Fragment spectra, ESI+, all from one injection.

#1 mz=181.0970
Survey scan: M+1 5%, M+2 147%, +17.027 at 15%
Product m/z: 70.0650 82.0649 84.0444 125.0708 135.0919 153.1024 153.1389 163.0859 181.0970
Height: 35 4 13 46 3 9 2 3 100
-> Ion formula C9H13N2O2+; adduct and structure open. It comes off at 84 s. CE 50.
Fragment ions: 70.0650 C4H8N+ | 82.0649 C5H8N+ loss of C4H5NO2 | 84.0444 C4H6NO+ loss of C5H7NO | 125.0708 C6H9N2O+ loss of C3H4O | 135.0919 C8H11N2+ loss of CH2O2 | 153.1024 C8H13N2O+ loss of CO | 163.0859 C9H11N2O+ loss of H2O | 181.0970 C9H13N2O2+ precursor

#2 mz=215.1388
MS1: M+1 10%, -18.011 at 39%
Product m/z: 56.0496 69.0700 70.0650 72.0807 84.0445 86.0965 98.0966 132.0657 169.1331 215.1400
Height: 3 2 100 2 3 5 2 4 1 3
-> [M+H]+ of C10H18N2O3. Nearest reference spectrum H-Pro-Val-OH, CC(C)C(NC(=O)C1CCCN1)C(=O)O; the fit is partial, so an isomer is as likely. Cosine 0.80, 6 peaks. It comes off at 83 s. CE 50.
Fragment ions: 69.0700 C5H9+ | 70.0650 C4H8N+ | 72.0807 C4H10N+ | 84.0445 C4H6NO+ | 86.0965 C5H12N+ | 169.1331 C9H17N2O+ loss of CH2O2 | 215.1400 C10H19N2O3+ precursor

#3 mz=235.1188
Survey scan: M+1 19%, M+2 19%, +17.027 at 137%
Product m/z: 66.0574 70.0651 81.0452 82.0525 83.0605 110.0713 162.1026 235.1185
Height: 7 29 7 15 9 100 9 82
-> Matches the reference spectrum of Cyclo(his-pro). Formula C11H14N4O2, ion [M+H]+, structure O=C1NC(Cc2cnc[nH]2)C(=O)N2CCCC12. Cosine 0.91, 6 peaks. It comes off at 82 s. CE 50.
Fragment ions: 70.0651 C4H8N+ pyrrolinium (proline/pyrrolidine immonium) | 81.0452 C4H5N2+ from *Cc1cnc[nH]1 | 83.0605 C4H7N2+ from *Cc1cnc[nH]1 | 110.0713 C5H8N3+ histidine immonium | 162.1026 C9H12N3+ loss of C2H3NO2 | 235.1185 C11H15N4O2+ precursor

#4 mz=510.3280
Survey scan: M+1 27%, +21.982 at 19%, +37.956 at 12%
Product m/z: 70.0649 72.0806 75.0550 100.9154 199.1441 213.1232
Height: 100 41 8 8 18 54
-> Ion formula C25H44N5O6+; adduct and structure open. Likely class: Polypeptides. It comes off at 83 s. CE 50.
Fragment ions: 70.0649 C4H8N+ | 72.0806 C4H10N+ | 75.0550 C2H7N2O+ | 199.1441 C10H19N2O2+ | 213.1232 C10H17N2O3+

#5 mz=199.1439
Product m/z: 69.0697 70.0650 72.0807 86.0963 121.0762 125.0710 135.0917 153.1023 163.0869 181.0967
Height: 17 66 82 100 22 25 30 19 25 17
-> Ion formula C10H19N2O2+; adduct and structure open. It comes off at 84 s. CE 50.
Chance of each structure for C10H18N2O2 [M+H]+: 3,6-Diisopropylpiperazine-2,5-dione, CC(C)C1NC(=O)C(C(C)C)NC1=O, p=22% | 3-propan-2-yl-6-propylpiperazine-2,5-dione, CCCC1NC(=O)C(C(C)C)NC1=O, p=14% | other, p=64%
Fragment ions: 69.0697 C5H9+ | 70.0650 C4H8N+ | 72.0807 C4H10N+ | 86.0963 C5H12N+ | 121.0762 C7H9N2+ loss of C3H10O2 | 125.0710 C6H9N2O+ loss of C4H10O | 135.0917 C8H11N2+ loss of C2H8O2 | 153.1023 C8H13N2O+ loss of C2H6O

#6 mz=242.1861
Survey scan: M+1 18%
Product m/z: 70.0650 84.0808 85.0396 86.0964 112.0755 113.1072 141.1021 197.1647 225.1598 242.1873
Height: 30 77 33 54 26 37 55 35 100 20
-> Ion C12H24N3O2+, likely [M+H]+ of C12H23N3O2; structure open. It comes off at 84 s. CE 50.
Chance of each structure for C12H23N3O2 [M+H]+: 3-(4-aminobutyl)-6-(2-methylpropyl)piperazine-2,5-dione, CC(C)CC1NC(=O)C(CCCCN)NC1=O, p=34% | 3-(4-aminobutyl)-6-[(2S)-butan-2-yl]piperazine-2,5-dione, CCC(C)C1NC(=O)C(CCCCN)NC1=O (in silico), p=12% | other, p=54%
Fragment ions: 70.0650 C4H8N+ | 84.0808 C5H10N+ | 85.0396 C3H5N2O+ | 86.0964 C5H12N+ | 112.0755 C6H10NO+ | 113.1072 C6H13N2+ | 141.1021 C7H13N2O+ | 197.1647 C11H21N2O+ loss of CH3NO | 225.1598 C12H21N2O2+ loss of NH3 | 242.1873 C12H24N3O2+ precursor

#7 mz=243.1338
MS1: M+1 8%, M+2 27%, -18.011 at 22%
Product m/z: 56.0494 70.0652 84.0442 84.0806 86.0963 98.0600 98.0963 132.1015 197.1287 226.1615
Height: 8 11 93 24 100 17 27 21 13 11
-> Ion formula C11H19N2O4+; adduct and structure open. It comes off at 84 s. CE 50.
Fragment ions: 56.0494 C3H6N+ | 70.0652 C4H8N+ | 84.0442 C4H6NO+ | 84.0806 C5H10N+ | 86.0963 C5H12N+ | 98.0600 C5H8NO+ | 98.0963 C6H12N+ | 132.1015 C6H14NO2+ | 197.1287 C10H17N2O2+ loss of CH2O2

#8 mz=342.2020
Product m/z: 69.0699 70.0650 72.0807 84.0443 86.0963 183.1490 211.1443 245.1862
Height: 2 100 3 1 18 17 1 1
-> Ion C16H28N3O5+, likely [M+H]+ of C16H27N3O5; structure open. It comes off at 83 s. CE 50.
Fragment ions: 70.0650 C4H8N+ | 86.0963 C5H12N+ | 183.1490 C10H19N2O+

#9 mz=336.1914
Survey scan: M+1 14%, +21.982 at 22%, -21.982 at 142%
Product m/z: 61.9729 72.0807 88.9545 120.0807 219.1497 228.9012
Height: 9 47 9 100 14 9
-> Ion C17H26N3O4+, likely [M+H]+ of C17H25N3O4; structure open. It comes off at 83 s. CE 50.
Chance of each structure for C17H25N3O4 [M+H]+: Phe-Val-Ala, CC(NC(=O)C(NC(=O)C(N)Cc1ccccc1)C(C)C)C(=O)O, p=12% | Val-Phe-Ala, CC(NC(=O)C(Cc1ccccc1)NC(=O)C(N)C(C)C)C(=O)O, p=8% | other, p=80%
Fragment ions: 72.0807 C4H10N+ | 120.0807 C8H10N+ | 219.1497 C13H19N2O+

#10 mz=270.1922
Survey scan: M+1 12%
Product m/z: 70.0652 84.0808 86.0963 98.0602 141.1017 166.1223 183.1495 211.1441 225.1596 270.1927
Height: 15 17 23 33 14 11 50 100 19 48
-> Ion C12H24N5O2+, likely [M+H]+ of C12H23N5O2; structure open. It comes off at 84 s. CE 50.
Chance of each structure for C12H23N5O2 [M+H]+: cyclo(L-Leu-Arg), CC(C)CC1NC(=O)C(CCCNC(=N)N)NC1=O, p=44% | CCC(C)C1NC(=O)C(CCCNC(=N)N)NC1=O (in silico), p=7% | other, p=49%
Fragment ions: 70.0652 C4H8N+ | 84.0808 C5H10N+ | 86.0963 C5H12N+ | 98.0602 C5H8NO+ | 141.1017 C7H13N2O+ | 166.1223 C10H16NO+ | 183.1495 C10H19N2O+ loss of C2H5N3O | 211.1441 C11H19N2O2+ loss of CH5N3 | 270.1927 C12H24N5O2+ precursor

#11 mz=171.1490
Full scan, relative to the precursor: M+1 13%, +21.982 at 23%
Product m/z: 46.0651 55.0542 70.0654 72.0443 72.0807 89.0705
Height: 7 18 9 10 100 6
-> Ion formula C9H19N2O+; adduct and structure open. It comes off at 84 s. CE 50.
Fragment ions: 46.0651 C2H8N+ | 55.0542 C4H7+ | 70.0654 C4H8N+ | 72.0443 C3H6NO+ loss of C6H13N | 72.0807 C4H10N+ loss of C5H9NO | 89.0705 C3H9N2O+ loss of C6H10

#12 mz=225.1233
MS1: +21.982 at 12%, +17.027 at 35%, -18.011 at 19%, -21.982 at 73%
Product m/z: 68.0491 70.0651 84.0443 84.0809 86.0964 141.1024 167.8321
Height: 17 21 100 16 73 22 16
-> Ion formula C11H17N2O3+; adduct and structure open. It comes off at 84 s. CE 50.
Fragment ions: 68.0491 C4H6N+ | 70.0651 C4H8N+ | 84.0443 C4H6NO+ | 84.0809 C5H10N+ | 86.0964 C5H12N+ | 141.1024 C7H13N2O+ loss of C4H4O2

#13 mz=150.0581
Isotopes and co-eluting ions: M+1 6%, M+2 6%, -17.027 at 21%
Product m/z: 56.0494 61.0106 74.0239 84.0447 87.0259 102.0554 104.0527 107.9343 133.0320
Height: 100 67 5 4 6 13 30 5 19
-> [M+H]+ of Methionine (C5H11NO2S); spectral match. CSCCC(N)C(=O)O. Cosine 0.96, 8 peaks. It comes off at 83 s. CE 50.
Fragment ions: 56.0494 C3H6N+ loss of C2H6O2S | 61.0106 C2H5S+ loss of C3H7NO2 | 74.0239 C2H4NO2+ loss of C3H8S | 84.0447 C4H6NO+ loss of CH6OS | 87.0259 C4H7S+ loss of CH5NO2 | 102.0554 C4H8NO2+ loss of CH4S | 104.0527 C4H10NS+ loss of CH2O2 | 133.0320 C5H9O2S+ loss of NH3

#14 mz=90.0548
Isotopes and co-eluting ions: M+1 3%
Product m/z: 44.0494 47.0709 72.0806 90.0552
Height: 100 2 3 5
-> Ion formula C3H8NO2+; adduct and structure open. It comes off at 83 s. CE 50.
Chance of each structure for C3H7NO2 [M+H]+: Alanine, CC(N)C(=O)O, p=5% | Sarcosine, CNCC(=O)O, p=4% | beta-Alanine, NCCC(=O)O, p=4% | other, p=87%
Fragment ions: 44.0494 C2H6N+ loss of CH2O2 | 90.0552 C3H8NO2+ precursor

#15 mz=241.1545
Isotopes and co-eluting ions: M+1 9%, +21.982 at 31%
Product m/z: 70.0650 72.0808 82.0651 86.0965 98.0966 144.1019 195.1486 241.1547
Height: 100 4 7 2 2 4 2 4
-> Ion C12H21N2O3+, likely [M+H]+ of C12H20N2O3; structure open. It comes off at 84 s. CE 50.
Chance of each structure for C12H20N2O3 [M+H]+: O=C(NC1(C(=O)O)CCCCC1)C1CCCN1, p=41% | other, p=59%
Fragment ions: 70.0650 C4H8N+ | 72.0808 C4H10N+ | 82.0651 C5H8N+ | 241.1547 C12H21N2O3+ precursor

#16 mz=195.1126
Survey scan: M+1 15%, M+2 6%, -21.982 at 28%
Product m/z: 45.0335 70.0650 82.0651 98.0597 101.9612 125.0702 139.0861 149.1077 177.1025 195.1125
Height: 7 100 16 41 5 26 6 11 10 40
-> Ion C10H15N2O2+, likely [M+H]+ of C10H14N2O2; structure open. It comes off at 85 s. CE 50.
Chance of each structure for C10H14N2O2 [M+H]+: O=C1C2CCCN2C(=O)C2CCCN12, p=29% | C=CCC1NC(=O)C2CCCN2C1=O, p=5% | O=C1NC2(CCC2)C(=O)N2CCCC12, p=4% | other, p=62%
Fragment ions: 45.0335 C2H5O+ | 70.0650 C4H8N+ | 82.0651 C5H8N+ | 98.0597 C5H8NO+ loss of C5H7NO | 125.0702 C6H9N2O+ loss of C4H6O | 139.0861 C7H11N2O+ loss of C3H4O | 149.1077 C9H13N2+ loss of CH2O2 | 177.1025 C10H13N2O+ loss of H2O | 195.1125 C10H15N2O2+ precursor

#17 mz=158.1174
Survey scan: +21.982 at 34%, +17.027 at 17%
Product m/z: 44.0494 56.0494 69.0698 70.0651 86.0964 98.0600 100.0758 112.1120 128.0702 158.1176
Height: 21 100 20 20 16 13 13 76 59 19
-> Ion formula C8H16NO2+; adduct and structure open. It comes off at 84 s. CE 50.
Fragment ions: 44.0494 C2H6N+ | 56.0494 C3H6N+ | 69.0698 C5H9+ loss of C3H7NO2 | 70.0651 C4H8N+ loss of C4H8O2 | 86.0964 C5H12N+ loss of C3H4O2 | 98.0600 C5H8NO+ loss of C3H8O | 100.0758 C5H10NO+ loss of C3H6O | 112.1120 C7H14N+ loss of CH2O2 | 128.0702 C6H10NO2+ loss of C2H6 | 158.1176 C8H16NO2+ precursor

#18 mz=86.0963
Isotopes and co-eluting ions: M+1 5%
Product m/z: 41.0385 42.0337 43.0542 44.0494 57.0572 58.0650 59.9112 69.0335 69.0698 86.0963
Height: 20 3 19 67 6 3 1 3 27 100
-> Ion formula C5H12N+; adduct and structure open. Possibly formed in the source. It comes off at 82 s. CE 50.
Fragment ions: 41.0385 C3H5+ loss of C2H7N | 42.0337 C2H4N+ loss of C3H8 | 43.0542 C3H7+ loss of C2H5N | 44.0494 C2H6N+ loss of C3H6 | 58.0650 C3H8N+ loss of C2H4 | 69.0698 C5H9+ loss of NH3 | 86.0963 C5H12N+ precursor

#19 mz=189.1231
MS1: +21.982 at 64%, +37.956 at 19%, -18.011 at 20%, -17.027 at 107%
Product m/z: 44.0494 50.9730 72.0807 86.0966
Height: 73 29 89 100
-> Ion C8H17N2O3+, likely [M+H]+ of C8H16N2O3; structure open. It comes off at 84 s. CE 50.
Chance of each structure for C8H16N2O3 [M+H]+: Ala-Val, CC(N)C(=O)NC(C(=O)O)C(C)C, p=15% | other, p=85%
Fragment ions: 44.0494 C2H6N+ | 72.0807 C4H10N+ | 86.0966 C5H12N+

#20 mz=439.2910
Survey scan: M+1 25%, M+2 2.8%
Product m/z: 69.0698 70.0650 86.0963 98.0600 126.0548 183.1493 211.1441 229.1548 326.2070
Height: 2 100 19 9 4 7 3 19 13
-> Ion C22H39N4O5+, likely [M+H]+ of C22H38N4O5; structure open. It comes off at 83 s. CE 50.
Chance of each structure for C22H38N4O5 [M+H]+: CC(C)CC(N)C(=O)N1CCCC1C(=O)N1CCCC1C(=O)NC(CC(C)C)C(=O)O, p=4% | CCC(C)C(NC(=O)C1CCCN1C(=O)C1CCCN1C(=O)C(N)CC(C)C)C(=O)O (in silico), p=4% | CCC(C)C(N)C(=O)N1CCCC1C(=O)N1CCCC1C(=O)NC(C(=O)O)C(C)CC (in silico), p=3% | CCC(C)C(N)C(=O)N1CCCC1C(=O)N1CCCC1C(=O)NC(CC(C)C)C(=O)O (in silico), p=3% | other, p=86%
Fragment ions: 70.0650 C4H8N+ | 86.0963 C5H12N+ | 98.0600 C5H8NO+ | 183.1493 C10H19N2O+ | 229.1548 C11H21N2O3+ | 326.2070 C16H28N3O4+

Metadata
Mass spectrometer: Thermo Orbitrap Exploris 240
This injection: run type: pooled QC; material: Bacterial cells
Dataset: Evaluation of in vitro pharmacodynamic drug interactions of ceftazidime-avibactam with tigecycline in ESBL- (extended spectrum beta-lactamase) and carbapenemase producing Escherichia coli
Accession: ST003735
